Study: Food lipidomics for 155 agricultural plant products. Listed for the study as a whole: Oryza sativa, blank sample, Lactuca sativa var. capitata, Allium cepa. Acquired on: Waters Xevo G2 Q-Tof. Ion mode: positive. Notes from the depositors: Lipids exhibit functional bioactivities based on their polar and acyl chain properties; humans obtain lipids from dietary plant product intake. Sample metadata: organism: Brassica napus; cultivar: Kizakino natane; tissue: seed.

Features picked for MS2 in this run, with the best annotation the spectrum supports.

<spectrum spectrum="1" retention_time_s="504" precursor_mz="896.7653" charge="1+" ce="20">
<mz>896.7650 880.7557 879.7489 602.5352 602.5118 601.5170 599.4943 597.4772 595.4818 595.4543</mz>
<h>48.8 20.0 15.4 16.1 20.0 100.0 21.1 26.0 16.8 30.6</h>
<ann>"C57H102NO6+ (precursor)" "C57H100O6+•" "C57H99O6+ loss of NH3" "C35H72NO6+" "C38H68NO4+" "C39H69O4+" "C38H65NO4+•" "C38H63NO4+•" "C35H65NO6+•" ""</ann>
</spectrum>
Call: Ion formula C57H102NO6+; adduct and structure open. Likely class: Glycerolipids.

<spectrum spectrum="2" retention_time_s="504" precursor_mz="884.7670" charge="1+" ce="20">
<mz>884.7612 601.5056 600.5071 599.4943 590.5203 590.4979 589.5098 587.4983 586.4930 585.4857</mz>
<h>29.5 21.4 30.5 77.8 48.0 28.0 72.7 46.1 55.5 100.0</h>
<ann>"C56H102NO6+ (precursor)" "C38H67NO4+•" "" "C38H65NO4+•" "" "" "C37H67NO4+•" "" "C38H66O4+•" "C38H65O4+"</ann>
</spectrum>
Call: Ion formula C56H102NO6+; adduct and structure open. Likely class: Glycerolipids.

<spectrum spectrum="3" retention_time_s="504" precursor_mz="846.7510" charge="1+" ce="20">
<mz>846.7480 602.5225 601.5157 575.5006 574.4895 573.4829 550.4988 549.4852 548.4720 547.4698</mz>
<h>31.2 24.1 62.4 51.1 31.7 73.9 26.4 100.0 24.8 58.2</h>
<ann>"C53H100NO6+ (precursor)" "" "C39H69O4+" "C37H67O4+" "" "" "" "C35H65O4+" "" "C35H63O4+"</ann>
</spectrum>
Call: [M+NH4]+ of TG 50:3, C53H96O6 (rule-based lipid annotation).

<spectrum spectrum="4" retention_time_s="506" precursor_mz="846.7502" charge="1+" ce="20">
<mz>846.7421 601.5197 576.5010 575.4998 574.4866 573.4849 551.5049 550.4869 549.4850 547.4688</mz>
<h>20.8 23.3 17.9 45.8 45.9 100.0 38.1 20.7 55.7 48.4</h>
<ann>"" "C39H69O4+" "" "" "" "C37H65O4+" "C35H67O4+" "" "C35H65O4+" "C35H63O4+"</ann>
</spectrum>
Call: Ion formula C53H100NO6+; adduct and structure open. Likely class: Glycerolipids.

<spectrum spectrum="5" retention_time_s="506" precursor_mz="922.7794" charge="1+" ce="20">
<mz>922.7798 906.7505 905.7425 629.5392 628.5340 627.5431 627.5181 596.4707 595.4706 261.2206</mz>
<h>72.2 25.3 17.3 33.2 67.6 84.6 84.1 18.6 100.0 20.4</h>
<ann>"C59H104NO6+ (precursor)" "C58H100NO6+ loss of CH4" "" "" "" "" "" "C38H62NO4+" "C39H63O4+" "C18H29O+"</ann>
</spectrum>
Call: Ion formula C59H104NO6+; adduct and structure open. Likely class: Glycerolipids.
